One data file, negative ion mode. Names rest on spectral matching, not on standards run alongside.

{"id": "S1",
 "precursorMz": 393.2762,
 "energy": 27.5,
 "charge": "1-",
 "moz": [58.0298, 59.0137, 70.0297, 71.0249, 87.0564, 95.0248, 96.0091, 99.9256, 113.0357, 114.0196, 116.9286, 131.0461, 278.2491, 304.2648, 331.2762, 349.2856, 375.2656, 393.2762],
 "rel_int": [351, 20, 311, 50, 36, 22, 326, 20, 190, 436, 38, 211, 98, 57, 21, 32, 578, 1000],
 "ion": ["C2H4NO-", "", "C3H4NO-", "C2H3N2O-", "C3H7N2O-", "", "C4H2NO2-", "", "C4H5N2O2-", "C4H4NO3-", "", "C4H7N2O3-", "C18H32NO-", "C20H34NO-", "", "C21H37N2O2-", "C22H35N2O3-", "C22H37N2O4- precursor"]}
Interpretation: C22H37N2O4-; most likely C22H38N2O4 as [M-H]-. No structure assigned. Class: Carboxylic acids and derivatives. (p = 1.00).

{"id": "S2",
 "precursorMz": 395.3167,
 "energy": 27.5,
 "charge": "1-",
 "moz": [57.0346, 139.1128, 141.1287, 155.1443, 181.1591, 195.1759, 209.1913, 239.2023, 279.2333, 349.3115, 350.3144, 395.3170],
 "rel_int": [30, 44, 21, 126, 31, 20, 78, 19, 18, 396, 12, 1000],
 "ion": ["C3H5O-", "C9H15O-", "C9H17O-", "C10H19O-", "C12H21O-", "C13H23O-", "C14H25O-", "C15H27O2-", "C18H31O2-", "C23H41O2-", "", "C24H43O4- precursor"]}
Interpretation: The ion is C24H43O4-. (p = 1.00).

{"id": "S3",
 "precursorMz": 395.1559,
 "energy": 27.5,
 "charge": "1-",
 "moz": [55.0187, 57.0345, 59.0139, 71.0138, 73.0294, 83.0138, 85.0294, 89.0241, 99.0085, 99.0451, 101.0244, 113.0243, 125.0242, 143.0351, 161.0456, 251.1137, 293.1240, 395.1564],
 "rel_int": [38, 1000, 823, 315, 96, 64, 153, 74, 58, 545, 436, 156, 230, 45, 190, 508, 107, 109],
 "ion": ["", "C3H5O-", "C2H3O2-", "C3H3O2-", "C3H5O2-", "C4H3O2-", "C4H5O2-", "C3H5O3-", "C4H3O3-", "C5H7O2-", "C4H5O3-", "C5H5O3-", "C6H5O3-", "C6H7O4-", "C6H9O5-", "C10H19O7-", "C12H21O8-", "C16H27O11- precursor"]}
Interpretation: The ion is C16H27O11-. (p = 1.00).

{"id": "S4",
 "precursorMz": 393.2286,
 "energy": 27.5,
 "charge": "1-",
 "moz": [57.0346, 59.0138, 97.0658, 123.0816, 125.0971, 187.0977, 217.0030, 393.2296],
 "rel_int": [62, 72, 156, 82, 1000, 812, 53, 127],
 "ion": ["C3H5O-", "C2H3O2-", "C6H9O-", "C8H11O-", "C8H13O-", "C9H15O4-", "", "C22H33O6- precursor"]}
Interpretation: Ion formula probably C22H33O6-. (p = 0.71).

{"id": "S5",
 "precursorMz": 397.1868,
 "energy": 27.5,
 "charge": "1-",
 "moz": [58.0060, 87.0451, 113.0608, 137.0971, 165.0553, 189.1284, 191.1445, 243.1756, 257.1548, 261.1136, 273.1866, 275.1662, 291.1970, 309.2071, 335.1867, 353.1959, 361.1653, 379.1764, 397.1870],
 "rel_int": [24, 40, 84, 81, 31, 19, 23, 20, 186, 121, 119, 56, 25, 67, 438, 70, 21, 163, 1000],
 "ion": ["", "C4H7O2-", "C6H9O2-", "C9H13O-", "C9H9O3-", "C13H17O-", "C13H19O-", "C17H23O-", "C17H21O2-", "C15H17O4-", "C18H25O2-", "", "C18H27O3-", "C18H29O4-", "C19H27O5-", "C19H29O6-", "C20H25O6-", "C20H27O7-", "C20H29O8- precursor"]}
Interpretation: C20H29O8-; most likely C20H30O8 as [M-H]-. No structure assigned. (p = 0.98).

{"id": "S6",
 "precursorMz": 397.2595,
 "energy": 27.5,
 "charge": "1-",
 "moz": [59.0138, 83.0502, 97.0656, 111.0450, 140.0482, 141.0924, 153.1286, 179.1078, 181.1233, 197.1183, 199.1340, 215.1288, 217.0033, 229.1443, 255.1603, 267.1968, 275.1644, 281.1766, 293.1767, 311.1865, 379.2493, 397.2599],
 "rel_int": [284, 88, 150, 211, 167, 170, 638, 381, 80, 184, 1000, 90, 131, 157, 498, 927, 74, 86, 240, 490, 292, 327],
 "ion": ["C2H3O2-", "C5H7O-", "C6H9O-", "C6H7O2-", "C7H8O3-•", "C8H13O2-", "C10H17O-", "C11H15O2-", "C11H17O2-", "C11H17O3-", "C11H19O3-", "C11H19O4-", "", "C12H21O4-", "C14H23O4-", "C16H27O3-", "", "", "", "C17H27O5-", "C22H35O5-", "C22H37O6- precursor"]}
Interpretation: C22H37O6-; most likely C22H38O6 as [M-H]-. No structure assigned. (p = 0.96).

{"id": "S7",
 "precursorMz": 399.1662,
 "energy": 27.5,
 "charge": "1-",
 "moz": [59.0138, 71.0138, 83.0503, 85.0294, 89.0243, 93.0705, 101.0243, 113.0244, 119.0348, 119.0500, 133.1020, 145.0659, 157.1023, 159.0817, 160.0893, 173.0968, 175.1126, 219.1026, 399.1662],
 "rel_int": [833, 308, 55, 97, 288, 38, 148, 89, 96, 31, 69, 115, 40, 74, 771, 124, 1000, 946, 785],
 "ion": ["C2H3O2-", "C3H3O2-", "", "C4H5O2-", "C3H5O3-", "C7H9-", "C4H5O3-", "C5H5O3-", "C4H7O4-", "", "", "", "C12H13-", "C11H11O-", "C11H12O-•", "C12H13O-", "C12H15O-", "C13H15O3-", "C19H27O9- precursor"]}
Interpretation: [M-H]- of C19H28O9. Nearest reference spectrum Hexose +, CC1=CC(=O)CC(C)(C)C1(O)C=CC(=O)COC1OC(CO)C(O)C(O)C1O; the fit is partial, so an isomer is as likely.

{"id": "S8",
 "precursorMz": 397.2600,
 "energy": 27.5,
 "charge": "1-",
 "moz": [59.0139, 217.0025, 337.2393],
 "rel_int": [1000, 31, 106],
 "ion": ["C2H3O2-", "", ""]}
Interpretation: The ion is C22H37O6-. (p = 0.94).

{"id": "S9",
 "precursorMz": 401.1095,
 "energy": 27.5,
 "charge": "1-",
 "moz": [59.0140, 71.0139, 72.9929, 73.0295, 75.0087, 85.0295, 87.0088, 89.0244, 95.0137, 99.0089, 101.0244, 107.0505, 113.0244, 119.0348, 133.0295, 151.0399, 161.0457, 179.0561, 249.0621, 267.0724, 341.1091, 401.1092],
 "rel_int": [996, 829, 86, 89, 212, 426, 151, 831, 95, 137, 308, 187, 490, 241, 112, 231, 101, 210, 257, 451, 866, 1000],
 "ion": ["C2H3O2-", "C3H3O2-", "C2HO3-", "C3H5O2-", "C2H3O3-", "C4H5O2-", "C3H3O3-", "C3H5O3-", "C5H3O2-", "C4H3O3-", "C4H5O3-", "C7H7O-", "C5H5O3-", "C4H7O4-", "C8H5O2-", "C8H7O3-", "C6H9O5-", "C6H11O6-", "C9H13O8-", "C9H15O9-", "", "C17H21O11- precursor"]}
Interpretation: C17H21O11-; most likely C17H22O11 as [M-H]-. No structure assigned. (p = 0.94).

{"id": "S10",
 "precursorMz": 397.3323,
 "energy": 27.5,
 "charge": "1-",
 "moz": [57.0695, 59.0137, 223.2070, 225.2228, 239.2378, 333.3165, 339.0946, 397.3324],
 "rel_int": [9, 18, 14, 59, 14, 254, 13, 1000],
 "ion": ["", "C2H3O2-", "C15H27O-", "C15H29O-", "C16H31O-", "C23H41O-", "", "C24H45O4- precursor"]}
Interpretation: The ion is C24H45O4-. (p = 0.97).

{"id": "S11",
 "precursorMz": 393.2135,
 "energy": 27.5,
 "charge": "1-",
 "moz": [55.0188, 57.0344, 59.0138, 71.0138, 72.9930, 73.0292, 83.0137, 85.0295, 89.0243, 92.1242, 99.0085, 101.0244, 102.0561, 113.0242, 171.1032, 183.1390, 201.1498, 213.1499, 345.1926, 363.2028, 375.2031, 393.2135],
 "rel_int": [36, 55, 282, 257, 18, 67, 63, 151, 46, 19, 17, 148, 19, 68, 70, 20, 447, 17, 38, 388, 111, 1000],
 "ion": ["C3H3O-", "C3H5O-", "C2H3O2-", "C3H3O2-", "C2HO3-", "C3H5O2-", "C4H3O2-", "C4H5O2-", "C3H5O3-", "", "", "C4H5O3-", "", "C5H5O3-", "C9H15O3-", "C11H19O2-", "C11H21O3-", "", "C17H29O7-", "C17H31O8-", "C18H31O8-", "C18H33O9- precursor"]}
Interpretation: C18H33O9-; most likely C18H34O9 as [M-H]-. No structure assigned. (p = 0.99).

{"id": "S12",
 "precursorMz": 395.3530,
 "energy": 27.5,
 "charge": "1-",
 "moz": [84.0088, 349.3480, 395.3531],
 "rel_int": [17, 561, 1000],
 "ion": ["", "C24H45O-", "C25H47O3- precursor"]}
Interpretation: The ion is C25H47O3-. (p = 1.00).

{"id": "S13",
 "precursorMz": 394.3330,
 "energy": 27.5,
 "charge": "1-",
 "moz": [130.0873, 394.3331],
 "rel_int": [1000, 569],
 "ion": ["C6H12NO2-", "C24H44NO3- precursor"]}
Interpretation: C24H44NO3-; most likely C24H45NO3 as [M-H]-. No structure assigned. (p = 0.99).

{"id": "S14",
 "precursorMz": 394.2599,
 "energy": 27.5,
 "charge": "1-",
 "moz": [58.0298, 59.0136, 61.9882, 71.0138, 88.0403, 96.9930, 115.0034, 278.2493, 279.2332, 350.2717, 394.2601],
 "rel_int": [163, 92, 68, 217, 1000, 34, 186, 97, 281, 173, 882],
 "ion": ["C2H4NO-", "C2H3O2-", "", "C3H3O2-", "C3H6NO2-", "", "C4H3O4-", "C18H32NO-", "C18H31O2-", "", "C22H36NO5- precursor"]}
Interpretation: The ion is C22H36NO5-. (p = 1.00).

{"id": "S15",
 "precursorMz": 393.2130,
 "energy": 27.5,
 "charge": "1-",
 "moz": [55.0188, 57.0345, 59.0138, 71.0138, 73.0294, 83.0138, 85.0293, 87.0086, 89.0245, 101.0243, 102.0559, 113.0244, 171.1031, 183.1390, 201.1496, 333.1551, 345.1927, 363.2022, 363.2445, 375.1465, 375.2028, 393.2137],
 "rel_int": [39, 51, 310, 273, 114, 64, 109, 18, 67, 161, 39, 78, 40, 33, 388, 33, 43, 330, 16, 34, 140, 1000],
 "ion": ["C3H3O-", "C3H5O-", "C2H3O2-", "C3H3O2-", "C3H5O2-", "C4H3O2-", "C4H5O2-", "C3H3O3-", "C3H5O3-", "C4H5O3-", "", "C5H5O3-", "C9H15O3-", "C11H19O2-", "C11H21O3-", "C15H25O8-", "C17H29O7-", "C17H31O8-", "", "", "C18H31O8-", "C18H33O9- precursor"]}
Interpretation: C18H33O9-; most likely C18H34O9 as [M-H]-. No structure assigned. (p = 0.99).

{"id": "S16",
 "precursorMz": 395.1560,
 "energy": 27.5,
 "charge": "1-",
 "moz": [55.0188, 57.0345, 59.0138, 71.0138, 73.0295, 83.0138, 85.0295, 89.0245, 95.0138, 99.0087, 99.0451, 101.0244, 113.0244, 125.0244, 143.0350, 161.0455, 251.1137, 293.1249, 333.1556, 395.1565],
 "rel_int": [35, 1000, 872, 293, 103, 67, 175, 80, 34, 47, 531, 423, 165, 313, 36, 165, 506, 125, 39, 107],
 "ion": ["", "C3H5O-", "C2H3O2-", "C3H3O2-", "C3H5O2-", "C4H3O2-", "C4H5O2-", "C3H5O3-", "", "C4H3O3-", "C5H7O2-", "C4H5O3-", "C5H5O3-", "C6H5O3-", "", "C6H9O5-", "C10H19O7-", "", "", "C16H27O11- precursor"]}
Interpretation: The ion is C16H27O11-. (p = 1.00).

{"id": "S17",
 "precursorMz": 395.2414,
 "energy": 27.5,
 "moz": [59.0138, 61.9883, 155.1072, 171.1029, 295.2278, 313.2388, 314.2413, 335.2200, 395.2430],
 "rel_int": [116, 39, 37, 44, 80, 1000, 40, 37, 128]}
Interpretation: Unknown.

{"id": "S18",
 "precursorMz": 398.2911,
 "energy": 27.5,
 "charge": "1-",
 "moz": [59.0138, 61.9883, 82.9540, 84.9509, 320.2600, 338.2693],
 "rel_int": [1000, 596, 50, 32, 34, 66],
 "ion": ["C2H3O2-", "", "", "", "", "C20H36NO3-"]}
Interpretation: The ion is C22H40NO5-. (p = 0.99).

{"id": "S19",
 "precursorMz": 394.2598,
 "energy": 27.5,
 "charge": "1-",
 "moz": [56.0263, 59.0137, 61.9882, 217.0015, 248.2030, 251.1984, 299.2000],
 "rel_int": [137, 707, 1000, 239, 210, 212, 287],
 "ion": ["", "C2H3O2-", "", "", "", "", ""]}
Interpretation: The ion is C22H36NO5-. (p = 0.95).

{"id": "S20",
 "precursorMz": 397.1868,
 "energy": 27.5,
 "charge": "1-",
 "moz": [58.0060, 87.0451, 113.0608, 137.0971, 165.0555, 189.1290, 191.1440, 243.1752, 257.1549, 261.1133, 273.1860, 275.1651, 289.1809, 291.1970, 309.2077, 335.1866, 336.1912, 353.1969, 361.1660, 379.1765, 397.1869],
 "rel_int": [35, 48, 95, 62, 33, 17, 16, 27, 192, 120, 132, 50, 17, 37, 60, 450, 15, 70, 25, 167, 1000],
 "ion": ["", "C4H7O2-", "C6H9O2-", "C9H13O-", "C9H9O3-", "", "", "C17H23O-", "C17H21O2-", "C15H17O4-", "C18H25O2-", "C17H23O3-", "", "C18H27O3-", "C18H29O4-", "C19H27O5-", "", "C19H29O6-", "C20H25O6-", "C20H27O7-", "C20H29O8- precursor"]}
Interpretation: C20H29O8-; most likely C20H30O8 as [M-H]-. No structure assigned. (p = 0.98).

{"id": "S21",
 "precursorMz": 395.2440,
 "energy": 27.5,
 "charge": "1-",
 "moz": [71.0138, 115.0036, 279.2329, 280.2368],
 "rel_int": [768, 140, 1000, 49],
 "ion": ["C3H3O2-", "C4H3O4-", "C18H31O2-", ""]}
Interpretation: The ion is C22H35O6-. (p = 1.00).

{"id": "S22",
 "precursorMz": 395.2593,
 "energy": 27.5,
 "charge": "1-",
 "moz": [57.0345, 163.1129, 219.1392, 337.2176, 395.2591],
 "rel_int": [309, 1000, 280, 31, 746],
 "ion": ["C3H5O-", "C11H15O-", "C14H19O2-", "", "C26H35O3- precursor"]}
Interpretation: C26H35O3-; most likely C26H36O3 as [M-H]-. No structure assigned. Class: Benzene and substituted derivatives. (p = 1.00).

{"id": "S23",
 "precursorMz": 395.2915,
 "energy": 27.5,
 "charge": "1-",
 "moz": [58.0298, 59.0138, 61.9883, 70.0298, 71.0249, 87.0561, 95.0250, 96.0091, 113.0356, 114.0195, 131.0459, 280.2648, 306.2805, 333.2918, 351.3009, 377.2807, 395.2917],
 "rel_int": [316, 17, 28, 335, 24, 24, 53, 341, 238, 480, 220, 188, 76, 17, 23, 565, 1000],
 "ion": ["C2H4NO-", "", "", "C3H4NO-", "C2H3N2O-", "C3H7N2O-", "C4H3N2O-", "C4H2NO2-", "C4H5N2O2-", "C4H4NO3-", "C4H7N2O3-", "C18H34NO-", "C20H36NO-", "", "C21H39N2O2-", "C22H37N2O3-", "C22H39N2O4- precursor"]}
Interpretation: The ion is C22H39N2O4-. (p = 1.00).

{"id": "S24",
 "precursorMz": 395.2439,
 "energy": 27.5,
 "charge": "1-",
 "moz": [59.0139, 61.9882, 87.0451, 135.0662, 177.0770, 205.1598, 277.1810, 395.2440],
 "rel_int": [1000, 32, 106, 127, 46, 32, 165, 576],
 "ion": ["C2H3O2-", "", "C4H7O2-", "C5H11O4-", "C7H13O5-", "", "C17H25O3-", "C22H35O6- precursor"]}
Interpretation: The ion is C22H35O6-. (p = 1.00).

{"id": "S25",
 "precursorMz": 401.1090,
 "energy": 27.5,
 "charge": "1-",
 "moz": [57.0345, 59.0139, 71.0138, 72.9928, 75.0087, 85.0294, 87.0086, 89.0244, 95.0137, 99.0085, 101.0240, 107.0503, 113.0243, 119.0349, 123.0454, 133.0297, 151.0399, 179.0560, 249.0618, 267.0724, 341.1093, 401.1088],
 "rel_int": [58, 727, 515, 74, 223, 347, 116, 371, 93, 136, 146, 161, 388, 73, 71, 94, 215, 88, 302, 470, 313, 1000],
 "ion": ["C3H5O-", "C2H3O2-", "C3H3O2-", "C2HO3-", "C2H3O3-", "C4H5O2-", "C3H3O3-", "C3H5O3-", "C5H3O2-", "C4H3O3-", "C4H5O3-", "C7H7O-", "C5H5O3-", "C4H7O4-", "C7H7O2-", "C8H5O2-", "C8H7O3-", "C6H11O6-", "C9H13O8-", "C9H15O9-", "", "C17H21O11- precursor"]}
Interpretation: The ion is C17H21O11-. (p = 1.00).

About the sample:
Source given for the study: Triticum aestivum
MS platform: Q Exactive
Title: Reference metabolome of Triticum aestivum, several tissues, redundant spectra removed
